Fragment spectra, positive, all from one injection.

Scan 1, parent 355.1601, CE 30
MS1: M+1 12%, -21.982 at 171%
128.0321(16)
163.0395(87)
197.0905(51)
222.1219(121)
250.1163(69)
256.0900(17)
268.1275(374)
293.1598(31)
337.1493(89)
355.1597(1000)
C13H24N4NaO6+; most likely C13H24N4O6 as [M+Na]+. No structure assigned. Likely class: Polypeptides. Observed at 8.4 min.
Peak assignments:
355.1597 C13H24N4NaO6+ precursor
337.1493 C13H22N4NaO5+ loss of H2O
293.1598 C12H22N4NaO3+ loss of CH2O3
268.1275 C10H19N3NaO4+ loss of C3H5NO2
250.1163 C10H17N3NaO3+
222.1219 C9H17N3NaO2+
197.0905 C7H14N2NaO3+
163.0395 C9H7O3+
128.0321 C3H7NNaO3+
Ranked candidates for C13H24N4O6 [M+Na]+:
0.13 CC(NC(=O)CNC(=O)C(N)C(C)C)C(=O)NC(CO)C(=O)O (in silico)
0.87 not listed

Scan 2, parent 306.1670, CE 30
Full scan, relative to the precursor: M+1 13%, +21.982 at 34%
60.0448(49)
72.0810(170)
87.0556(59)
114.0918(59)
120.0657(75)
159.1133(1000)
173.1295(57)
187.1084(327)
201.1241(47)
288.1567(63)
C12H24N3O6+; most likely C12H23N3O6 as [M+H]+. No structure assigned. Likely class: Carboxylic acids and derivatives. Observed at 8.5 min.
Peak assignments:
288.1567 C12H22N3O5+ loss of H2O
201.1241 C9H17N2O3+
187.1084 C8H15N2O3+
173.1295 C8H17N2O2+
159.1133 C7H15N2O2+
120.0657 C4H10NO3+
114.0918 C6H12NO+
87.0556 C3H7N2O+
72.0810 C4H10N+
60.0448 C2H6NO+
Ranked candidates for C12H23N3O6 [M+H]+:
0.25 Ser-Val-Thr, CC(C)C(NC(=O)C(N)CO)C(=O)NC(C(=O)O)C(C)O
0.75 not listed

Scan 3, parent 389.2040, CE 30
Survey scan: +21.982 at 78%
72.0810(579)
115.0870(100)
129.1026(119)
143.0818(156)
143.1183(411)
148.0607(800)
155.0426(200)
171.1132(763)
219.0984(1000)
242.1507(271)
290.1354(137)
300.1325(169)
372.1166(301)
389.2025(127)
C16H29N4O7+; most likely C16H28N4O7 as [M+H]+. No structure assigned. Likely class: Polypeptides. Observed at 8.5 min.
Peak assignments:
389.2025 C16H29N4O7+ precursor
300.1325 C13H20N2O6+•
290.1354 C11H20N3O6+ loss of C5H9NO
242.1507 C11H20N3O3+
219.0984 C8H15N2O5+
171.1132 C8H15N2O2+
148.0607 C5H10NO4+
143.1183 C7H15N2O+
143.0818 C6H11N2O2+
129.1026 C6H13N2O+
115.0870 C5H11N2O+
72.0810 C4H10N+
Ranked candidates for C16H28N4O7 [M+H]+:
0.20 CC(NC(=O)C(C)NC(=O)C(N)C(C)C)C(=O)NC(CCC(=O)O)C(=O)O (in silico)
0.80 not listed

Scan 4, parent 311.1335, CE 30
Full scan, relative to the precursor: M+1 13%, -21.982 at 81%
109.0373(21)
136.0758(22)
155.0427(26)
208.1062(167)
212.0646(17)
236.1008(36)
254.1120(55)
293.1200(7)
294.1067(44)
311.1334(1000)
C11H20N4NaO5+; most likely C11H20N4O5 as [M+Na]+. No structure assigned. Observed at 8.5 min.
Peak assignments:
311.1334 C11H20N4NaO5+ precursor
294.1067 C11H17N3NaO5+ loss of NH3
254.1120 C9H17N3NaO4+ loss of C2H3NO
236.1008 C9H15N3NaO3+ loss of C2H5NO2
212.0646 C6H11N3NaO4+ loss of C5H9NO
208.1062 C8H15N3NaO2+
155.0427 C4H8N2NaO3+
136.0758 C8H10NO+
109.0373 C3H6N2NaO+
Ranked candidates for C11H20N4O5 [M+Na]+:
0.35 Val-Asn-Gly, CC(C)C(N)C(=O)NC(CC(N)=O)C(=O)NCC(=O)O
0.65 not listed

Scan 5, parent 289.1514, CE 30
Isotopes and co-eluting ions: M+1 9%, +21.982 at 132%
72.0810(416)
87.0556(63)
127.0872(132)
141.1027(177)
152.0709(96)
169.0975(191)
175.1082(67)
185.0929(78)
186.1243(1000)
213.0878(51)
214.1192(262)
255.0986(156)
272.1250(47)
C11H21N4O5+; most likely C11H20N4O5 as [M+H]+. No structure assigned. Observed at 8.5 min.
Peak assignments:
272.1250 C11H18N3O5+ loss of NH3
214.1192 C9H16N3O3+ loss of C2H5NO2
213.0878 C9H13N2O4+ loss of C2H8N2O
186.1243 C8H16N3O2+
185.0929 C8H13N2O3+
175.1082 C7H15N2O3+
169.0975 C8H13N2O2+
152.0709 C8H10NO2+
141.1027 C7H13N2O+
127.0872 C6H11N2O+
87.0556 C3H7N2O+
72.0810 C4H10N+
Ranked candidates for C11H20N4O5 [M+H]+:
0.18 Asn-Val-Gly, CC(C)C(NC(=O)C(N)CC(N)=O)C(=O)NCC(=O)O
0.82 not listed

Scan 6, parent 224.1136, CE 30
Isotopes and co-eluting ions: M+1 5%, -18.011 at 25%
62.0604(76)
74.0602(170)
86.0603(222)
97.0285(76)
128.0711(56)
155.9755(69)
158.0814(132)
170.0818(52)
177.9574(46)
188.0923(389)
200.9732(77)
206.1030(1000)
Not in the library, but it fragments like a known compound (CC(NC(C=O)C(O)C(O)C(O)CO)C(O)O) offset by -30.0106 = -CH2O. Likely C8H17NO6, observed as [M+H]+. The link is tentative. Observed at 8.6 min.
Peak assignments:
206.1030 C8H16NO5+ loss of H2O
188.0923 C8H14NO4+ loss of 2 H2O
170.0818 C8H12NO3+ loss of 3 H2O
158.0814 C7H12NO3+ loss of CH6O3
128.0711 C6H10NO2+ loss of C2H8O4
97.0285 C5H5O2+
86.0603 C4H8NO+
74.0602 C3H8NO+
62.0604 C2H8NO+

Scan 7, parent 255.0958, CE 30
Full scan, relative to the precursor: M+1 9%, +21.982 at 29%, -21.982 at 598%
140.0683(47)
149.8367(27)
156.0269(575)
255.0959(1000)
Composition C9H16N2NaO5+; not identified further. Likely class: Carboxylic acids and derivatives. Observed at 8.6 min.
Peak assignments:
255.0959 C9H16N2NaO5+ precursor
156.0269 C4H7NNaO4+ loss of C5H9NO
140.0683 C5H11NNaO2+
Ranked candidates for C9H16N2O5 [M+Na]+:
0.13 Aspartyl-Valine, CC(C)C(NC(=O)C(N)CC(=O)O)C(=O)O
0.06 CC(C)C(=O)NCC(=O)NC(CO)C(=O)O (in silico)
0.81 not listed

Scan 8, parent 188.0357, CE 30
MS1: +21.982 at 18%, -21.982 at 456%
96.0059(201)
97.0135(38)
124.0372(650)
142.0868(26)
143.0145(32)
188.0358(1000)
C5H11NO3S, seen as [M+Na]+; assigned to Methionine sulfoxide, C[S+]([O-])CCC(N)C(=O)O. Likely class: Carboxylic acids and derivatives. Observed at 8.7 min.
Peak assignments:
188.0358 C5H11NNaO3S+ precursor
143.0145 C4H8NaO2S+ loss of CH3NO
124.0372 C4H7NNaO2+ loss of CH4OS
96.0059 C2H3NNaO2+ loss of C3H8OS
Ranked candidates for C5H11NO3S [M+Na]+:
0.93 Methionine sulfoxide, C[S+]([O-])CCC(N)C(=O)O
0.07 not listed

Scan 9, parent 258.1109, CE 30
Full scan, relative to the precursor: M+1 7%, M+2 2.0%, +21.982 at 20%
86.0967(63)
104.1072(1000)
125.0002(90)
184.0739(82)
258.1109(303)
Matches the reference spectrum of Glycero-3-phosphocholine. Formula C8H21NO6P, ion [M]+, structure C[N+](C)(C)CCOP(=O)(O)OCC(O)CO. Compound class: Glycerophospholipids. Observed at 8.7 min.
Peak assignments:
258.1109 C8H21NO6P+ precursor
184.0739 C5H15NO4P+ loss of C3H6O2
125.0002 C2H6O4P+
104.1072 C5H14NO+
86.0967 C5H12N+

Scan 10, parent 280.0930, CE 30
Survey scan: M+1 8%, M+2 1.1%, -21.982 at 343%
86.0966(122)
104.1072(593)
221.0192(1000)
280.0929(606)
C8H20NO6P, seen as [M+Na]+; assigned to Glycero-3-phosphocholine, C[N+](C)(C)CCOP(=O)([O-])OCC(O)CO. Likely class: Glycerophospholipids. Observed at 8.7 min.
Peak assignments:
280.0929 C8H20NNaO6P+ precursor
221.0192 C5H11NaO6P+ (piece *CCOP(=O)([O-])OCC(O)CO)
104.1072 C5H14NO+ choline
86.0966 C5H12N+
Ranked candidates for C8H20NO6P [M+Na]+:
0.98 Glycero-3-phosphocholine, C[N+](C)(C)CCOP(=O)([O-])OCC(O)CO
0.02 not listed

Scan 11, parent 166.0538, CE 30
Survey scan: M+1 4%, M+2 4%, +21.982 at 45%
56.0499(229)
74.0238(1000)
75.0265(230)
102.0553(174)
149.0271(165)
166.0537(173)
Putatively Methionine sulfoxide (C5H11NO3S, [M+H]+): C(=O)(O)C(N)CCS(C)=O. Class: Carboxylic acids and derivatives. Observed at 8.7 min.
Peak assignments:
166.0537 C5H12NO3S+ precursor
149.0271 C5H9O3S+ loss of NH3
102.0553 C4H8NO2+ (piece *CCC(N)C(=O)O)
74.0238 C2H4NO2+ loss of C3H8OS
56.0499 C3H6N+

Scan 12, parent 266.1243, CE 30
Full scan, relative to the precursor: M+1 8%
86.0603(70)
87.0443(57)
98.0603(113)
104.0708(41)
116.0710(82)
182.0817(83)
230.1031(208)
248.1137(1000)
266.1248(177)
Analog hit: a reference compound | O=CC(NCC(O)CO)C(O)C(O)C(O)CO | [M+H]+ | delta +12.0000 | +C. Ion C10H20NO7+, neutral C10H19NO7. Treat the relationship as a lead only. Observed at 8.7 min.
Peak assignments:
266.1248 C10H20NO7+ precursor
248.1137 C10H18NO6+ loss of H2O
230.1031 C10H16NO5+ loss of 2 H2O
182.0817 C9H12NO3+ loss of CH8O4
116.0710 C5H10NO2+
104.0708 C4H10NO2+
98.0603 C5H8NO+
86.0603 C4H8NO+

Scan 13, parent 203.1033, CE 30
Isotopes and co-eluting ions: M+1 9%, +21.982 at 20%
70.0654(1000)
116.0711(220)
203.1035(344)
C8H15N2O4+; most likely C8H14N2O4 as [M+H]+. No structure assigned. Likely class: Carboxylic acids and derivatives. Observed at 8.7 min.
Peak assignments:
203.1035 C8H15N2O4+ precursor
116.0711 C5H10NO2+ loss of C3H5NO2
70.0654 C4H8N+

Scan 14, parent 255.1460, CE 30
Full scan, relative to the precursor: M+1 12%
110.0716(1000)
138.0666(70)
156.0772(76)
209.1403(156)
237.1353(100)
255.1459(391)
Tentative: histidyl-dl-valine (C11H18N4O3, [M+H]+), c1nc(CC(N)C(=O)NC(C(=O)O)C(C)C)c[nH]1, or a close isomer. Class: Organic acids and derivatives > Carboxylic acids and derivatives. Observed at 8.8 min.
Peak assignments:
255.1459 C11H19N4O3+ precursor
237.1353 C11H17N4O2+ loss of H2O
209.1403 C10H17N4O+ loss of CH2O2
156.0772 C6H10N3O2+ loss of C5H9NO
138.0666 C6H8N3O+
110.0716 C5H8N3+

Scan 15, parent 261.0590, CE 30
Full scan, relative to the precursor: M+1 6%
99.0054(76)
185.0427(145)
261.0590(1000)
Composition C8H14NaO8+; not identified further. Observed at 8.8 min.
Peak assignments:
261.0590 C8H14NaO8+ precursor
185.0427 C6H10NaO5+ loss of C2H4O3
99.0054 C2H4NaO3+

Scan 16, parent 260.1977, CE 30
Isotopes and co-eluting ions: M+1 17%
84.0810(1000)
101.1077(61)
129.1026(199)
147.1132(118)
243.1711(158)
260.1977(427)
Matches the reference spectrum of H-Lys-Leu-OH. Formula C12H25N3O3, ion [M+H]+, structure CC(C)CC(NC(=O)C(N)CCCCN)C(=O)O. No standard was run, so an isomer is possible. Observed at 8.9 min.
Peak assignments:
260.1977 C12H26N3O3+ precursor
243.1711 C12H23N2O3+ loss of NH3
147.1132 C6H15N2O2+
129.1026 C6H13N2O+
101.1077 C5H13N2+
84.0810 C5H10N+

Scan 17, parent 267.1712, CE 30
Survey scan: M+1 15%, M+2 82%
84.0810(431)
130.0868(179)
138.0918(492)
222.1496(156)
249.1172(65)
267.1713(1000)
Ion formula probably C14H23N2O3+. Observed at 8.9 min.
Peak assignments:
267.1713 C14H23N2O3+ precursor
222.1496 C13H20NO2+ loss of CH3NO
138.0918 C8H12NO+
130.0868 C6H12NO2+
84.0810 C5H10N+

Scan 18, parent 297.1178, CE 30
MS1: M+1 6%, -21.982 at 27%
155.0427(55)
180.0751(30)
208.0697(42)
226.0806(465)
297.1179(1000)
C10H18N4NaO5+; most likely C10H18N4O5 as [M+Na]+. No structure assigned. Observed at 8.9 min.
Peak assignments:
297.1179 C10H18N4NaO5+ precursor
226.0806 C7H13N3NaO4+ loss of C3H5NO
208.0697 C7H11N3NaO3+ loss of C3H7NO2
180.0751 C6H11N3NaO2+
155.0427 C4H8N2NaO3+
Ranked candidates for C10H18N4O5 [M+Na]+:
0.22 Ala-Asn-Ala, CC(N)C(=O)NC(CC(N)=O)C(=O)NC(C)C(=O)O
0.78 not listed

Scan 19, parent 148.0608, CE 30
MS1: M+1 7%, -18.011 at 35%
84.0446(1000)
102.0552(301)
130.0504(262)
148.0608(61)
C5H9NO4, seen as [M+H]+; assigned to glutamic acid, NC(CCC(=O)O)C(=O)O. Likely class: Carboxylic acids and derivatives. Observed at 8.9 min.
Peak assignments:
148.0608 C5H10NO4+ precursor
130.0504 C5H8NO3+ loss of H2O
102.0552 C4H8NO2+ loss of CH2O2
84.0446 C4H6NO+ loss of CH2O2 + H2O
Ranked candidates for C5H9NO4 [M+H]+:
0.94 glutamic acid, NC(CCC(=O)O)C(=O)O
0.06 not listed

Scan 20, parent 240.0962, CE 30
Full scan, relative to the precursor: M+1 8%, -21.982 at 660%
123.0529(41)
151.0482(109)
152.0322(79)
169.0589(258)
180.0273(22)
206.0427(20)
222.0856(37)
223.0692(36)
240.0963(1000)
Alanyl-l-glutamine, CC(N)C(=O)NC(CCC(N)=O)C(=O)O or a close isomer (C8H15N3O4, [M+Na]+). Likely class: Carboxylic acids and derivatives. Observed at 8.9 min.
Peak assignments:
240.0963 C8H15N3NaO4+ precursor
223.0692 C8H12N2NaO4+ loss of NH3
222.0856 C8H13N3NaO3+ loss of H2O
180.0273 C6H7NNaO4+ loss of C2H8N2
169.0589 C5H10N2NaO3+ loss of C3H5NO
152.0322 C5H7NNaO3+ loss of C3H8N2O
151.0482 C5H8N2NaO2+ loss of C3H7NO2
123.0529 C4H8N2NaO+
Ranked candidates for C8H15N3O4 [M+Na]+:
0.97 Alanyl-l-glutamine, CC(N)C(=O)NC(CCC(N)=O)C(=O)O
0.03 not listed

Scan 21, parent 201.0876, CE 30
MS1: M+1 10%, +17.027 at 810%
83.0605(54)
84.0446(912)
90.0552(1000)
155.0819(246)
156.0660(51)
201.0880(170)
Composition C8H13N2O4+; not identified further. Likely class: Carboxylic acids and derivatives. Observed at 8.9 min.
Peak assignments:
201.0880 C8H13N2O4+ precursor
156.0660 C7H10NO3+ loss of CH3NO
155.0819 C7H11N2O2+ loss of CH2O2
90.0552 C3H8NO2+
84.0446 C4H6NO+
83.0605 C4H7N2+

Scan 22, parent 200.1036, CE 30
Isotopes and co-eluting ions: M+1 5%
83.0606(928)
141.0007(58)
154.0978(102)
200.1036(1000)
Composition C8H14N3O3+; not identified further. Observed at 8.9 min.
Peak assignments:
200.1036 C8H14N3O3+ precursor
154.0978 C7H12N3O+ loss of CH2O2
83.0606 C4H7N2+

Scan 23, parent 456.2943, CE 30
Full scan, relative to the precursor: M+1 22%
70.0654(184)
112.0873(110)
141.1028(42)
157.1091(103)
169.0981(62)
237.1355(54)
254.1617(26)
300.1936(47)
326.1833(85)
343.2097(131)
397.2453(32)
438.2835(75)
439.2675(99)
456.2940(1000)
C20H38N7O5+; most likely C20H37N7O5 as [M+H]+. No structure assigned. Likely class: Polypeptides. Observed at 8.9 min.
Peak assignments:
456.2940 C20H38N7O5+ precursor
439.2675 C20H35N6O5+ loss of NH3
438.2835 C20H36N7O4+ loss of H2O
397.2453 C19H33N4O5+ loss of CH5N3
343.2097 C14H27N6O4+
326.1833 C14H24N5O4+
254.1617 C11H20N5O2+
237.1355 C11H17N4O2+
169.0981 C8H13N2O2+
157.1091 C6H13N4O+
141.1028 C7H13N2O+
112.0873 C5H10N3+
70.0654 C4H8N+

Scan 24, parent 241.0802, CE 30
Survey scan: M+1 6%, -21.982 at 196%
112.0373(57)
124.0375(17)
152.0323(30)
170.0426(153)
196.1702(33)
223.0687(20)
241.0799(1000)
C8H14N2NaO5+; most likely C8H14N2O5 as [M+Na]+. No structure assigned. Likely class: Carboxylic acids and derivatives. Observed at 8.9 min.
Peak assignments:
241.0799 C8H14N2NaO5+ precursor
223.0687 C8H12N2NaO4+ loss of H2O
170.0426 C5H9NNaO4+ loss of C3H5NO
152.0323 C5H7NNaO3+ loss of C3H7NO2
124.0375 C4H7NNaO2+
112.0373 C3H7NNaO2+
Ranked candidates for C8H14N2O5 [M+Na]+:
0.25 Alanine glutamate, CC(N)C(=O)NC(CCC(=O)O)C(=O)O
0.24 r-glutamyl alanine, CC(NC(=O)C(N)CCC(=O)O)C(=O)O
0.05 CC(NC(=O)CCC(N)C(=O)O)C(=O)O
0.46 not listed

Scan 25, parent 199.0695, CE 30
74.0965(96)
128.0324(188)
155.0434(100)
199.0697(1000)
C6H12N2NaO4+; most likely C6H12N2O4 as [M+Na]+. No structure assigned. Observed at 8.9 min.
Peak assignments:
199.0697 C6H12N2NaO4+ precursor
155.0434 C4H8N2NaO3+ loss of C2H4O
128.0324 C3H7NNaO3+ loss of C3H5NO
74.0965 C4H12N+

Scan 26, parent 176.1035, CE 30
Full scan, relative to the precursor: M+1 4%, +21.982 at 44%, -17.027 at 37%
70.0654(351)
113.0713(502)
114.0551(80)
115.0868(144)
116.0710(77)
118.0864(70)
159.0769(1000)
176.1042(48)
[M+H]+, C6H13N3O3, N(CCCC(N)C(=O)O)C(N)=O, Citrulline [level 2]. Observed at 8.9 min.
Peak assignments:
176.1042 C6H14N3O3+ precursor
159.0769 C6H11N2O3+ loss of NH3
118.0864 C5H12NO2+ (piece *CCCC(N)C(=O)O)
116.0710 C5H10NO2+ (piece *CCCC(N)C(=O)O)
115.0868 C5H11N2O+ loss of CH3NO2
114.0551 C5H8NO2+ loss of CH6N2O
113.0713 C5H9N2O+ loss of CH5NO2
70.0654 C4H8N+

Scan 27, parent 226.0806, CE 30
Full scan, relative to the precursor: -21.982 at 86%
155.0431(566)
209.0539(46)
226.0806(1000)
C7H13N3NaO4+; most likely C7H13N3O4 as [M+Na]+. No structure assigned. Likely class: Carboxylic acids and derivatives. Observed at 9.0 min.
Peak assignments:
226.0806 C7H13N3NaO4+ precursor
209.0539 C7H10N2NaO4+ loss of NH3
155.0431 C4H8N2NaO3+ loss of C3H5NO
Ranked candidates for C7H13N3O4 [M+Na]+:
0.26 ala-asn, CC(N)C(=O)NC(CC(N)=O)C(=O)O
0.07 Asn-Ala, CC(NC(=O)C(N)CC(N)=O)C(=O)O
0.67 not listed

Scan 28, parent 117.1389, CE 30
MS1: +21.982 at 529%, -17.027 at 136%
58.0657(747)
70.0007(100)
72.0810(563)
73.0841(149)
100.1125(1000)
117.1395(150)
C6H17N2+; most likely C6H16N2 as [M+H]+. No structure assigned. Likely class: Organonitrogen compounds. Observed at 9.0 min.
Peak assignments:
117.1395 C6H17N2+ precursor
100.1125 C6H14N+ loss of NH3
72.0810 C4H10N+ loss of C2H7N
58.0657 C3H8N+ loss of C3H9N

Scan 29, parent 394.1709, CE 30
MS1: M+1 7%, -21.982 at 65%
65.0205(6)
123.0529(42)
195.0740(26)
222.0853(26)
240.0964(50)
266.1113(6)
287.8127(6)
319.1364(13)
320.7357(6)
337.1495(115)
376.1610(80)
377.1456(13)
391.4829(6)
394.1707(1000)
C15H25N5NaO6+; most likely C15H25N5O6 as [M+Na]+. No structure assigned. Likely class: Polypeptides. Observed at 9.0 min.
Peak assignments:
394.1707 C15H25N5NaO6+ precursor
376.1610 C15H23N5NaO5+ loss of H2O
337.1495 C13H22N4NaO5+ loss of C2H3NO
266.1113 C10H17N3NaO4+
240.0964 C8H15N3NaO4+
222.0853 C8H13N3NaO3+
195.0740 C7H12N2NaO3+
123.0529 C4H8N2NaO+
Ranked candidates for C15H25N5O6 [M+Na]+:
0.23 CC(NC(=O)C(N)CCC(N)=O)C(=O)N1CCCC1C(=O)NCC(=O)O (in silico)
0.77 not listed

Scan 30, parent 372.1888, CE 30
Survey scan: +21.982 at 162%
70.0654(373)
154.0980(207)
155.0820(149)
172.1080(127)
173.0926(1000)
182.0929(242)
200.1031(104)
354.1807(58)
C15H26N5O6+; most likely C15H25N5O6 as [M+H]+. No structure assigned. Likely class: Polypeptides. Observed at 9.1 min.
Peak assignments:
200.1031 C8H14N3O3+
182.0929 C8H12N3O2+
173.0926 C7H13N2O3+
172.1080 C7H14N3O2+
155.0820 C7H11N2O2+
154.0980 C7H12N3O+
70.0654 C4H8N+
Ranked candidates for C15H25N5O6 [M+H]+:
0.19 CC(NC(=O)C(N)CCC(N)=O)C(=O)N1CCCC1C(=O)NCC(=O)O (in silico)
0.81 not listed

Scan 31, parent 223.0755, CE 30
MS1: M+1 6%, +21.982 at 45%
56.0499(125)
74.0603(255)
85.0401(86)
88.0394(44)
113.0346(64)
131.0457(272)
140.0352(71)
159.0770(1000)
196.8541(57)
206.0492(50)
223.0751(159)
C7H15N2O4S+; most likely C7H14N2O4S as [M+H]+. No structure assigned. Likely class: Carboxylic acids and derivatives. Observed at 9.1 min.
Peak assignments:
223.0751 C7H15N2O4S+ precursor
206.0492 C7H12NO4S+ loss of NH3
159.0770 C6H11N2O3+ loss of CH4OS
140.0352 C6H6NO3+ loss of CH9NOS
131.0457 C4H7N2O3+ loss of C3H8OS
113.0346 C4H5N2O2+
88.0394 C3H6NO2+
85.0401 C3H5N2O+
74.0603 C3H8NO+
56.0499 C3H6N+
Ranked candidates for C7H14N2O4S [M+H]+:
0.17 2-[[(2S)-2-amino-4-methylsulfinylbutanoyl]amino]acetic acid, CS(=O)CCC(N)C(=O)NCC(=O)O (in silico)
0.83 not listed

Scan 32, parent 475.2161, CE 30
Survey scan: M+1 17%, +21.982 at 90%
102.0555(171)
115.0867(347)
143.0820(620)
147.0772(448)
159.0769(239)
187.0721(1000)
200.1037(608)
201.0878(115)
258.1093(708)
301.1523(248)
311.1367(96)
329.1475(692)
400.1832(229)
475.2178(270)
C18H31N6O9+; most likely C18H30N6O9 as [M+H]+. No structure assigned. Likely class: Polypeptides. Observed at 9.1 min.
Peak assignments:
475.2178 C18H31N6O9+ precursor
400.1832 C16H26N5O7+ loss of C2H5NO2
311.1367 C13H19N4O5+
301.1523 C12H21N4O5+
258.1093 C10H16N3O5+
201.0878 C8H13N2O4+
200.1037 C8H14N3O3+
187.0721 C7H11N2O4+
159.0769 C6H11N2O3+
147.0772 C5H11N2O3+
143.0820 C6H11N2O2+
115.0867 C5H11N2O+
102.0555 C4H8NO2+

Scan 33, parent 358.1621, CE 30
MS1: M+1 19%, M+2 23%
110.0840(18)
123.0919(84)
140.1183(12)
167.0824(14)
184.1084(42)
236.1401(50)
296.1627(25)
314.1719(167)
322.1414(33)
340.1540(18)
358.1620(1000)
Composition C15H24N3O7+; not identified further. Observed at 9.2 min.
Peak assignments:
358.1620 C15H24N3O7+ precursor
322.1414 C15H20N3O5+ loss of 2 H2O
314.1719 C14H24N3O5+ loss of CO2
236.1401 C12H18N3O2+
184.1084 C8H14N3O2+
167.0824 C8H11N2O2+
140.1183 C7H14N3+
123.0919 C7H11N2+

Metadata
Organism: Homo sapiens
MS platform: Thermo Q Exactive Plus Orbitrap
Method: HILIC, positive mode
Time: time point 9
Material: jejunum lumen supernatant
Sample: factor: Time point 9
Study: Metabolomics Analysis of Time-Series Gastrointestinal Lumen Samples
